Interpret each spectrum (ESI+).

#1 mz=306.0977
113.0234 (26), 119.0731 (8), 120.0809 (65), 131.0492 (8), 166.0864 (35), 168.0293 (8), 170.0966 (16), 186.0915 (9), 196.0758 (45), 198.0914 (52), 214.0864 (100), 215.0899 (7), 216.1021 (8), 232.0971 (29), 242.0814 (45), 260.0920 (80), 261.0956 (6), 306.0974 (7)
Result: The ion is C15H16NO6+. Class: Carboxylic acids and derivatives. Estimated probability 1.00. RT 207 s.
Peak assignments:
- 306.0974 = precursor
- 260.0920 = C14H14NO4+ (loss of CH2O2)
- 242.0814 = C14H12NO3+ (loss of CH2O2 + H2O)
- 232.0971 = C13H14NO3+ (loss of C2H2O3)
- 216.1021 = C13H14NO2+ (loss of C2H2O4)
- 214.0864 = C13H12NO2+ (loss of C2H4O4)
- 198.0914 = C13H12NO+
- 196.0758 = C13H10NO+
- 186.0915 = C12H12NO+
- 170.0966 = C12H12N+
- 168.0293 = C7H6NO4+
- 166.0864 = C9H12NO2+
- 131.0492 = C9H7O+
- 113.0234 = C5H5O3+

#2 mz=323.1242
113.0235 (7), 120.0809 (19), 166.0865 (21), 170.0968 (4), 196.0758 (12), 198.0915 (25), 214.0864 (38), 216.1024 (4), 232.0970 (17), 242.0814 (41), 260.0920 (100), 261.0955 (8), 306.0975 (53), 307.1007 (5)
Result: Ion C15H19N2O6+, likely [M+NH4]+ of C15H15NO6; structure open. Class: Carboxylic acids and derivatives. Estimated probability 0.98. RT 207 s.
Peak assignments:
- 306.0975 = C15H16NO6+ (loss of NH3)
- 260.0920 = C14H14NO4+ (loss of CH5NO2)
- 242.0814 = C14H12NO3+ (loss of CH7NO3)
- 232.0970 = C13H14NO3+ (loss of C2H5NO3)
- 216.1024 = C13H14NO2+
- 214.0864 = C13H12NO2+
- 198.0915 = C13H12NO+
- 196.0758 = C13H10NO+
- 170.0968 = C12H12N+
- 166.0865 = C9H12NO2+
- 113.0235 = C5H5O3+

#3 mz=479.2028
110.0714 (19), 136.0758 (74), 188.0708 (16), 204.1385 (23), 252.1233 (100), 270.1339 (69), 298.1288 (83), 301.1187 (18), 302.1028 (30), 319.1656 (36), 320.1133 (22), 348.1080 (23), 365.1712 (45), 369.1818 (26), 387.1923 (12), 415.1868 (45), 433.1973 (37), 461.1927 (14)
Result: Ion C23H31N2O9+, likely [M+H]+ of C23H30N2O9; structure open. Class: Carboxylic acids and derivatives. Estimated probability 0.98. RT 208 s.
Peak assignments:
- 461.1927 = C23H29N2O8+ (loss of H2O)
- 433.1973 = C22H29N2O7+ (loss of CH2O2)
- 415.1868 = C22H27N2O6+ (loss of CH2O2 + H2O)
- 387.1923 = C21H27N2O5+ (loss of C2H4O4)
- 369.1818 = C21H25N2O4+
- 365.1712 = C18H25N2O6+
- 348.1080 = C17H18NO7+
- 320.1133 = C16H18NO6+
- 319.1656 = C17H23N2O4+
- 302.1028 = C16H16NO5+
- 301.1187 = C16H17N2O4+
- 298.1288 = C14H20NO6+
- 270.1339 = C13H20NO5+
- 252.1233 = C13H18NO4+
- 204.1385 = C13H18NO+
- 188.0708 = C11H10NO2+
- 136.0758 = C8H10NO+

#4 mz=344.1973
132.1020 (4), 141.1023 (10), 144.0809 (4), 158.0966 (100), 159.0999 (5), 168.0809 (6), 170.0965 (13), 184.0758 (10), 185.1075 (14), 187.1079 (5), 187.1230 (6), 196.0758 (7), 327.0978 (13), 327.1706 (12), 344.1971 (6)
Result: Ion C19H26N3O3+, likely [M+H]+ of C19H25N3O3; structure open. Class: Carboxylic acids and derivatives. Estimated probability 0.99. RT 208 s.
Peak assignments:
- 344.1971 = precursor
- 327.1706 = C19H23N2O3+ (loss of NH3)
- 196.0758 = C13H10NO+
- 187.1230 = C12H15N2+
- 187.1079 = C8H15N2O3+
- 185.1075 = C12H13N2+
- 184.0758 = C12H10NO+
- 170.0965 = C12H12N+
- 168.0809 = C12H10N+
- 158.0966 = C11H12N+
- 144.0809 = C10H10N+
- 141.1023 = C7H13N2O+
- 132.1020 = C6H14NO2+
Possible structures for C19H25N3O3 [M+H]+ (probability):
- CCC(C)C(NC(=O)C1Cc2c([nH]c3ccccc23)C(C)N1)C(=O)O (in silico), p=0.11
- CC(C)CC(NC(=O)C1Cc2c([nH]c3ccccc23)C(C)N1)C(=O)O (in silico), p=0.03
- not listed, p=0.86

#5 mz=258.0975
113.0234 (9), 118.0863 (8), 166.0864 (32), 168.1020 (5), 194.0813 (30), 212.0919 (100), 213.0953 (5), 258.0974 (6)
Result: The ion is C11H16NO6+. Class: Carboxylic acids and derivatives. Estimated probability 1.00. RT 210 s.
Peak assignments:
- 258.0974 = precursor
- 212.0919 = C10H14NO4+ (loss of CH2O2)
- 194.0813 = C10H12NO3+ (loss of CH2O2 + H2O)
- 168.1020 = C9H14NO2+ (loss of C2H2O4)
- 166.0864 = C9H12NO2+ (loss of C2H4O4)
- 118.0863 = C5H12NO2+
- 113.0234 = C5H5O3+

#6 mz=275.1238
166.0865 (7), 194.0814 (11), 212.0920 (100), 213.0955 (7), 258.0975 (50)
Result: Ion C11H19N2O6+, likely [M+NH4]+ of C11H15NO6; structure open. Class: Carboxylic acids and derivatives. Estimated probability 0.95. RT 211 s.
Peak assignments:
- 258.0975 = C11H16NO6+ (loss of NH3)
- 212.0920 = C10H14NO4+ (loss of CH5NO2)
- 194.0814 = C10H12NO3+ (loss of CH7NO3)
- 166.0865 = C9H12NO2+
Possible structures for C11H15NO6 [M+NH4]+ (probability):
- CC(C)C(NC(=O)C(O)=CC=CC(=O)O)C(=O)O (in silico), p=0.12
- not listed, p=0.88

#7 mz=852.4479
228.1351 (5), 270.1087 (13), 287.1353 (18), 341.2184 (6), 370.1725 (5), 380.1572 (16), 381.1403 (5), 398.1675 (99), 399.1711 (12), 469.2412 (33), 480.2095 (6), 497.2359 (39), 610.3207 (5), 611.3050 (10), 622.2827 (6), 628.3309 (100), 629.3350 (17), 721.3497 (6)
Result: No confident match or formula. RT 211 s.

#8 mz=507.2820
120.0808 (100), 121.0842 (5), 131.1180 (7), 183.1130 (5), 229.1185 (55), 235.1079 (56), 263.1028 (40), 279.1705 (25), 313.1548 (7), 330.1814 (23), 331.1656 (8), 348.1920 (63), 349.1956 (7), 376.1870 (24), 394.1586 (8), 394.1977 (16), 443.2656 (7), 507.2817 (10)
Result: Ion C25H39N4O7+, likely [M+H]+ of C25H38N4O7; structure open. Estimated probability 1.00. RT 212 s.
Peak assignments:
- 507.2817 = precursor
- 443.2656 = C24H35N4O4+ (loss of CH2O2 + H2O)
- 394.1977 = C19H28N3O6+
- 376.1870 = C19H26N3O5+
- 348.1920 = C18H26N3O4+
- 331.1656 = C18H23N2O4+
- 330.1814 = C18H24N3O3+
- 313.1548 = C18H21N2O3+
- 279.1705 = C15H23N2O3+
- 263.1028 = C13H15N2O4+
- 235.1079 = C12H15N2O3+
- 229.1185 = C10H17N2O4+
- 183.1130 = C9H15N2O2+
- 131.1180 = C6H15N2O+

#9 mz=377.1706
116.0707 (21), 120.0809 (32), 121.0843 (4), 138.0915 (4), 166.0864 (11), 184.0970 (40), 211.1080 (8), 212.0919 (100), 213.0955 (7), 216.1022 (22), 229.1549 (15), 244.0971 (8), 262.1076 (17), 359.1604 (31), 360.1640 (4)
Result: Ion C19H25N2O6+, likely [M+H]+ of C19H24N2O6; structure open. Class: Carboxylic acids and derivatives. Estimated probability 0.96. RT 213 s.
Peak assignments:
- 359.1604 = C19H23N2O5+ (loss of H2O)
- 262.1076 = C14H16NO4+
- 244.0971 = C14H14NO3+
- 229.1549 = C11H21N2O3+
- 216.1022 = C13H14NO2+
- 212.0919 = C10H14NO4+
- 211.1080 = C10H15N2O3+
- 184.0970 = C9H14NO3+
- 166.0864 = C9H12NO2+
- 138.0915 = C8H12NO+
- 116.0707 = C5H10NO2+

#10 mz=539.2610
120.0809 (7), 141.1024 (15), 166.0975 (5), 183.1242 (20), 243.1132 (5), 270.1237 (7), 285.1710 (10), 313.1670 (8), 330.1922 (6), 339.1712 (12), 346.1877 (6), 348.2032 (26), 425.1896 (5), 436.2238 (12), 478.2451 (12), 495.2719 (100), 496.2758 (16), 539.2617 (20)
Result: Ion C27H35N6O6+, likely [M+H]+ of C27H34N6O6; structure open. Class: Carboxylic acids and derivatives. Estimated probability 0.94. RT 213 s.
Peak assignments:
- 539.2617 = precursor
- 495.2719 = C26H35N6O4+ (loss of CO2)
- 478.2451 = C26H32N5O4+ (loss of CH3NO2)
- 436.2238 = C25H30N3O4+
- 348.2032 = C17H26N5O3+
- 346.1877 = C17H24N5O3+
- 339.1712 = C20H23N2O3+
- 313.1670 = C17H21N4O2+
- 270.1237 = C15H16N3O2+
- 243.1132 = C14H15N2O2+
- 183.1242 = C8H15N4O+
- 166.0975 = C8H12N3O+
- 141.1024 = C7H13N2O+

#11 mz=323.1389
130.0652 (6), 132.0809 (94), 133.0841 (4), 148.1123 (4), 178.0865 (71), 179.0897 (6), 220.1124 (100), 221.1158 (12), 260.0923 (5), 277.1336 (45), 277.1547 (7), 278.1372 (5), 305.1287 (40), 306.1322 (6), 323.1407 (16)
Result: Ion C19H19N2O3+, likely [M+H]+ of C19H18N2O3; structure open. Estimated probability 0.89. RT 213 s.
Peak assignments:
- 323.1407 = precursor
- 305.1287 = C19H17N2O2+ (loss of H2O)
- 277.1336 = C18H17N2O+ (loss of CH2O2)
- 220.1124 = C16H14N+
- 178.0865 = C10H12NO2+
- 148.1123 = C10H14N+
- 132.0809 = C9H10N+
- 130.0652 = C9H8N+
Possible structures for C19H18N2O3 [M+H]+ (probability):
- O=C(CNC(Cc1ccccc1)C(=O)O)c1c[nH]c2ccccc12 (in silico), p=0.19
- not listed, p=0.81

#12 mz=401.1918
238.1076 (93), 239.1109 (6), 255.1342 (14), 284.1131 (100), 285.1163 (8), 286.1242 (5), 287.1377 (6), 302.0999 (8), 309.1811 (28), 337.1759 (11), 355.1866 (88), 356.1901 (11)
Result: Formula only (level 4): C18H28N2O8, [M+H]+. RT 217 s.
Peak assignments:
- 355.1866 = C17H27N2O6+ (loss of CH2O2)
- 337.1759 = C17H25N2O5+ (loss of CH2O2 + H2O)
- 309.1811 = C16H25N2O4+ (loss of C2H4O4)
- 284.1131 = C13H18NO6+
- 255.1342 = C12H19N2O4+
- 238.1076 = C12H16NO4+

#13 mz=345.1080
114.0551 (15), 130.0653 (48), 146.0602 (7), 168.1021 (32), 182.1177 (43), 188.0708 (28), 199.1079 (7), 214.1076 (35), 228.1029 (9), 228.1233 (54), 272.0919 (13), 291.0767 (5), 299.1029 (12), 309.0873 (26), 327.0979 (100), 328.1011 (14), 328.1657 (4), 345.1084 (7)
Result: Ion C17H17N2O6+, likely [M+H]+ of C17H16N2O6; structure open. Class: Carboxylic acids and derivatives. Estimated probability 0.95. RT 217 s.
Peak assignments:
- 345.1084 = precursor
- 327.0979 = C17H15N2O5+ (loss of H2O)
- 309.0873 = C17H13N2O4+ (loss of 2 H2O)
- 299.1029 = C16H15N2O4+ (loss of CH2O2)
- 291.0767 = C17H11N2O3+ (loss of 3 H2O)
- 272.0919 = C15H14NO4+ (loss of C2H3NO2)
- 228.1029 = C14H14NO2+
- 188.0708 = C11H10NO2+
- 146.0602 = C9H8NO+
- 130.0653 = C9H8N+
- 114.0551 = C5H8NO2+

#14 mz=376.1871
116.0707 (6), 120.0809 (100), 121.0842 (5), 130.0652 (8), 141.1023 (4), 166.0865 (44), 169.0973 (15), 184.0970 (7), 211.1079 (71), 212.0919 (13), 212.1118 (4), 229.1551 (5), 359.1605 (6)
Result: The ion is C19H26N3O5+. Estimated probability 1.00. RT 220 s.
Peak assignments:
- 359.1605 = C19H23N2O5+ (loss of NH3)
- 229.1551 = C11H21N2O3+
- 212.0919 = C10H14NO4+
- 211.1079 = C10H15N2O3+
- 184.0970 = C9H14NO3+
- 169.0973 = C8H13N2O2+
- 166.0865 = C9H12NO2+
- 141.1023 = C7H13N2O+
- 130.0652 = C9H8N+
- 116.0707 = C5H10NO2+

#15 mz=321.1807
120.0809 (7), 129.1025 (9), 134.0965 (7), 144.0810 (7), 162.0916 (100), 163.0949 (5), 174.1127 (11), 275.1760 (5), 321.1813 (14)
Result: Ion C17H25N2O4+, likely [M+H]+ of C17H24N2O4; structure open. Class: Carboxylic acids and derivatives. Estimated probability 0.94. RT 221 s.
Peak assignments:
- 321.1813 = precursor
- 275.1760 = C16H23N2O2+ (loss of CH2O2)
- 174.1127 = C8H16NO3+
- 162.0916 = C10H12NO+
- 144.0810 = C10H10N+
- 134.0965 = C9H12N+
- 129.1025 = C6H13N2O+

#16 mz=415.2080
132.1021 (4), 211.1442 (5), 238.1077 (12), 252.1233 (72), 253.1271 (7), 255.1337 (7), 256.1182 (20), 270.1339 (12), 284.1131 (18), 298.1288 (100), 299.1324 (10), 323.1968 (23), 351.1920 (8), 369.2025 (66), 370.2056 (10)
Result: Ion C19H31N2O8+, likely [M+H]+ of C19H30N2O8; structure open. Estimated probability 0.86. RT 223 s.
Peak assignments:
- 369.2025 = C18H29N2O6+ (loss of CH2O2)
- 351.1920 = C18H27N2O5+ (loss of CH2O2 + H2O)
- 323.1968 = C17H27N2O4+ (loss of C2H4O4)
- 298.1288 = C14H20NO6+
- 284.1131 = C13H18NO6+
- 270.1339 = C13H20NO5+
- 256.1182 = C12H18NO5+
- 255.1337 = C12H19N2O4+
- 252.1233 = C13H18NO4+
- 238.1077 = C12H16NO4+
- 211.1442 = C11H19N2O2+
- 132.1021 = C6H14NO2+

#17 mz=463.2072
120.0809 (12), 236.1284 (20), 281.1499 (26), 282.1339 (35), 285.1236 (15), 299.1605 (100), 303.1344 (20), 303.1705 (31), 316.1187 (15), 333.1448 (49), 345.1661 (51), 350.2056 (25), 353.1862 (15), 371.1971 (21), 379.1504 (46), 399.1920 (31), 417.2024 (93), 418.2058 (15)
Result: Ion C23H31N2O8+, likely [M+H]+ of C23H30N2O8; structure open. Class: Carboxylic acids and derivatives. Estimated probability 0.97. RT 225 s.
Peak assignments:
- 417.2024 = C22H29N2O6+ (loss of CH2O2)
- 399.1920 = C22H27N2O5+ (loss of CH2O2 + H2O)
- 379.1504 = C18H23N2O7+ (loss of C5H8O)
- 371.1971 = C21H27N2O4+ (loss of C2H4O4)
- 353.1862 = C21H25N2O3+
- 345.1661 = C15H25N2O7+
- 333.1448 = C17H21N2O5+
- 316.1187 = C17H18NO5+
- 303.1705 = C17H23N2O3+
- 303.1344 = C16H19N2O4+
- 299.1605 = C14H23N2O5+
- 285.1236 = C16H17N2O3+
- 282.1339 = C14H20NO5+
- 281.1499 = C14H21N2O4+
- 236.1284 = C13H18NO3+

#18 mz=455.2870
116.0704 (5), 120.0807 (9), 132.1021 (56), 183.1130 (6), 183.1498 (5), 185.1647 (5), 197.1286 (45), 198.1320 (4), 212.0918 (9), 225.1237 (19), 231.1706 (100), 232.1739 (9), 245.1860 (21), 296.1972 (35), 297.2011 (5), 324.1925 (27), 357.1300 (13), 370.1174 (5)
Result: Ion C22H39N4O6+, likely [M+H]+ of C22H38N4O6; structure open. Estimated probability 0.94. RT 226 s.
Peak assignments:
- 324.1925 = C16H26N3O4+
- 296.1972 = C15H26N3O3+
- 245.1860 = C12H25N2O3+
- 231.1706 = C11H23N2O3+
- 225.1237 = C11H17N2O3+
- 212.0918 = C10H14NO4+
- 197.1286 = C10H17N2O2+
- 185.1647 = C10H21N2O+
- 183.1498 = C10H19N2O+
- 183.1130 = C9H15N2O2+
- 132.1021 = C6H14NO2+
- 116.0704 = C5H10NO2+

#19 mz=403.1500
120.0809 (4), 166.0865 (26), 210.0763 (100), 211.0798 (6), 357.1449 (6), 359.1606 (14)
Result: Ion C20H23N2O7+, likely [M+H]+ of C20H22N2O7; structure open. Estimated probability 0.89. RT 232 s.
Peak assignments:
- 359.1606 = C19H23N2O5+ (loss of CO2)
- 357.1449 = C19H21N2O5+ (loss of CH2O2)
- 210.0763 = C10H12NO4+
- 166.0865 = C9H12NO2+

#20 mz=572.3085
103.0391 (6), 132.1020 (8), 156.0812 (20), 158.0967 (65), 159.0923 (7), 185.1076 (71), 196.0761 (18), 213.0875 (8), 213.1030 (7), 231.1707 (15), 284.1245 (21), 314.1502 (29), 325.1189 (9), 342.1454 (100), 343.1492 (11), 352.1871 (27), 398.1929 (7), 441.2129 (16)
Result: Ion C29H42N5O7+, likely [M+H]+ of C29H41N5O7; structure open. Estimated probability 0.95. RT 235 s.
Peak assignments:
- 441.2129 = C23H29N4O5+
- 398.1929 = C18H28N3O7+
- 352.1871 = C17H26N3O5+
- 342.1454 = C18H20N3O4+
- 325.1189 = C18H17N2O4+
- 314.1502 = C17H20N3O3+
- 284.1245 = C12H18N3O5+
- 231.1707 = C11H23N2O3+
- 213.1030 = C13H13N2O+
- 213.0875 = C9H13N2O4+
- 196.0761 = C13H10NO+
- 185.1076 = C12H13N2+
- 159.0923 = C10H11N2+
- 158.0967 = C11H12N+
- 156.0812 = C11H10N+
- 132.1020 = C6H14NO2+
- 103.0391 = C4H7O3+

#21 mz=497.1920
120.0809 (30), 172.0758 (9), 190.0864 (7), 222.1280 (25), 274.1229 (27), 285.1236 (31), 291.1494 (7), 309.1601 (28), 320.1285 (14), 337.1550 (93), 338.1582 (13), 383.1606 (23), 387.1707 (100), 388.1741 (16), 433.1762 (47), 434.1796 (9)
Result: Ion C26H29N2O8+, likely [M+H]+ of C26H28N2O8; structure open. Class: Carboxylic acids and derivatives. Estimated probability 0.95. RT 237 s.
Peak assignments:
- 433.1762 = C25H25N2O5+ (loss of CH2O2 + H2O)
- 387.1707 = C24H23N2O3+
- 383.1606 = C21H23N2O5+
- 337.1550 = C20H21N2O3+
- 320.1285 = C20H18NO3+
- 309.1601 = C19H21N2O2+
- 291.1494 = C19H19N2O+
- 285.1236 = C16H17N2O3+
- 274.1229 = C19H16NO+
- 222.1280 = C16H16N+
- 190.0864 = C11H12NO2+
- 172.0758 = C11H10NO+

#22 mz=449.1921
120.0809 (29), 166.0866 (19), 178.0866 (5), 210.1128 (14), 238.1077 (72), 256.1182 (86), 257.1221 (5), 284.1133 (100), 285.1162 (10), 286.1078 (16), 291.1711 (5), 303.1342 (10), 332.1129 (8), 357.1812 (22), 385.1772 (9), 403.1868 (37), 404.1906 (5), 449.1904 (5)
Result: Ion C22H29N2O8+, likely [M+H]+ of C22H28N2O8; structure open. Class: Carboxylic acids and derivatives. Estimated probability 0.87. RT 238 s.
Peak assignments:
- 449.1904 = precursor
- 403.1868 = C21H27N2O6+ (loss of CH2O2)
- 385.1772 = C21H25N2O5+ (loss of CH2O2 + H2O)
- 357.1812 = C20H25N2O4+ (loss of C2H4O4)
- 332.1129 = C17H18NO6+
- 303.1342 = C16H19N2O4+
- 291.1711 = C16H23N2O3+
- 286.1078 = C16H16NO4+
- 284.1133 = C13H18NO6+
- 256.1182 = C12H18NO5+
- 238.1077 = C12H16NO4+
- 210.1128 = C11H16NO3+
- 178.0866 = C10H12NO2+
- 166.0866 = C9H12NO2+

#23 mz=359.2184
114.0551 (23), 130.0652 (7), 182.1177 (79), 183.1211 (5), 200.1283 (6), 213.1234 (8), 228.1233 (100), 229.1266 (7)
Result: Ion C17H31N2O6+, likely [M+H]+ of C17H30N2O6; structure open. Class: Carboxylic acids and derivatives. Estimated probability 0.97. RT 238 s.
Peak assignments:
- 228.1233 = C11H18NO4+
- 213.1234 = C10H17N2O3+
- 200.1283 = C10H18NO3+
- 182.1177 = C10H16NO2+
- 130.0652 = C9H8N+
- 114.0551 = C5H8NO2+

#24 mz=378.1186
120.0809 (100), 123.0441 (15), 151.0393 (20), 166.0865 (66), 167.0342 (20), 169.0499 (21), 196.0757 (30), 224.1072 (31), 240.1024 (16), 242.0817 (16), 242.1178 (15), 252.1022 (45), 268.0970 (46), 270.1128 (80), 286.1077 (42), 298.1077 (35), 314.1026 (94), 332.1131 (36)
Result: The ion is C18H20NO8+. Class: Carboxylic acids and derivatives. Estimated probability 1.00. RT 239 s.
Peak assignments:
- 332.1131 = C17H18NO6+ (loss of CH2O2)
- 314.1026 = C17H16NO5+ (loss of CH2O2 + H2O)
- 298.1077 = C17H16NO4+ (loss of CH4O4)
- 286.1077 = C16H16NO4+ (loss of C2H4O4)
- 270.1128 = C16H16NO3+
- 268.0970 = C16H14NO3+
- 252.1022 = C16H14NO2+
- 242.1178 = C15H16NO2+
- 242.0817 = C14H12NO3+
- 240.1024 = C15H14NO2+
- 224.1072 = C15H14NO+
- 196.0757 = C13H10NO+
- 169.0499 = C8H9O4+
- 167.0342 = C8H7O4+
- 166.0865 = C9H12NO2+
- 151.0393 = C8H7O3+
- 123.0441 = C7H7O2+

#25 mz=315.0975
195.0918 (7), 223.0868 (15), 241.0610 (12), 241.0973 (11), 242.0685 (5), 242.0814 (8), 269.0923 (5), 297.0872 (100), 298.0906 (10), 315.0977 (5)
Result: Ion C16H15N2O5+, likely [M+H]+ of C16H14N2O5; structure open. Estimated probability 0.97. RT 246 s.
Peak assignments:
- 315.0977 = precursor
- 297.0872 = C16H13N2O4+ (loss of H2O)
- 269.0923 = C15H13N2O3+ (loss of CH2O2)
- 242.0814 = C14H12NO3+ (loss of C2H3NO2)
- 241.0973 = C14H13N2O2+ (loss of C2H2O3)
- 241.0610 = C13H9N2O3+ (loss of C3H6O2)
- 223.0868 = C14H11N2O+ (loss of C2H4O4)
- 195.0918 = C13H11N2+

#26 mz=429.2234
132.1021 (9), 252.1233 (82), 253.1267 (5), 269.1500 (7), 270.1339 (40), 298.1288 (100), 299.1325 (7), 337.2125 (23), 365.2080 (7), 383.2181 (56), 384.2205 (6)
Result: Ion C20H33N2O8+, likely [M+H]+ of C20H32N2O8; structure open. Class: Carboxylic acids and derivatives. Estimated probability 0.98. RT 247 s.
Peak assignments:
- 383.2181 = C19H31N2O6+ (loss of CH2O2)
- 365.2080 = C19H29N2O5+ (loss of CH2O2 + H2O)
- 337.2125 = C18H29N2O4+ (loss of C2H4O4)
- 298.1288 = C14H20NO6+
- 270.1339 = C13H20NO5+
- 269.1500 = C13H21N2O4+
- 252.1233 = C13H18NO4+
- 132.1021 = C6H14NO2+

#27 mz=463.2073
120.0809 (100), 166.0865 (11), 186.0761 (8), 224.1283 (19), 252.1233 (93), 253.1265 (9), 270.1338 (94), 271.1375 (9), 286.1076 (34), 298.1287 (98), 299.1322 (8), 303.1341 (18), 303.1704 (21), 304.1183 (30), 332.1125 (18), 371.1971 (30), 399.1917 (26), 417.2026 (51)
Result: Ion C23H31N2O8+, likely [M+H]+ of C23H30N2O8; structure open. Class: Carboxylic acids and derivatives. Estimated probability 0.96. RT 248 s.
Peak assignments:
- 417.2026 = C22H29N2O6+ (loss of CH2O2)
- 399.1917 = C22H27N2O5+ (loss of CH2O2 + H2O)
- 371.1971 = C21H27N2O4+ (loss of C2H4O4)
- 332.1125 = C17H18NO6+
- 304.1183 = C16H18NO5+
- 303.1704 = C17H23N2O3+
- 303.1341 = C16H19N2O4+
- 298.1287 = C14H20NO6+
- 286.1076 = C16H16NO4+
- 270.1338 = C13H20NO5+
- 252.1233 = C13H18NO4+
- 224.1283 = C12H18NO3+
- 186.0761 = C8H12NO4+
- 166.0865 = C9H12NO2+

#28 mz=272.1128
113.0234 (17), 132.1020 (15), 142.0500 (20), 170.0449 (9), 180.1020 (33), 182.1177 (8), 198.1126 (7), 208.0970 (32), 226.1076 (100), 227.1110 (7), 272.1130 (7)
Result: Ion C12H18NO6+, likely [M+H]+ of C12H17NO6; structure open. Class: Carboxylic acids and derivatives. Estimated probability 0.96. RT 254 s.
Peak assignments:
- 272.1130 = precursor
- 226.1076 = C11H16NO4+ (loss of CH2O2)
- 208.0970 = C11H14NO3+ (loss of CH2O2 + H2O)
- 198.1126 = C10H16NO3+ (loss of C2H2O3)
- 182.1177 = C10H16NO2+ (loss of C2H2O4)
- 180.1020 = C10H14NO2+ (loss of C2H4O4)
- 170.0449 = C7H8NO4+
- 142.0500 = C6H8NO3+
- 132.1020 = C6H14NO2+
- 113.0234 = C5H5O3+

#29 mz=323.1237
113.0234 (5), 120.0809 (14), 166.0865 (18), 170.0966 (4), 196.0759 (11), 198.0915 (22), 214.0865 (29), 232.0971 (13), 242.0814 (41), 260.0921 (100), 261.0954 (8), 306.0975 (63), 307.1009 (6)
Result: The ion is C15H19N2O6+. Class: Carboxylic acids and derivatives. Estimated probability 1.00. RT 259 s.
Peak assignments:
- 306.0975 = C15H16NO6+ (loss of NH3)
- 260.0921 = C14H14NO4+ (loss of CH5NO2)
- 242.0814 = C14H12NO3+ (loss of CH7NO3)
- 232.0971 = C13H14NO3+ (loss of C2H5NO3)
- 214.0865 = C13H12NO2+
- 198.0915 = C13H12NO+
- 196.0759 = C13H10NO+
- 170.0966 = C12H12N+
- 166.0865 = C9H12NO2+
- 113.0234 = C5H5O3+

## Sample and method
Source: Streptomyces sp. OK210
Mass spectrometer: Q Exactive
Preparation in this study: Culture supernatant dried, extracted with methanol:water 1:1; reverse phase C18 LC-MS/MS on Q Exactive, positive electrospray ionization.
Sample metadata: strain: Streptomyces sp. OK210; extract: methanol-water (1:1); material: culture supernatant; medium: R2A; method: C18 reverse phase, positive mode, Q Exactive
Title: Populus trees 153 microbial isolates
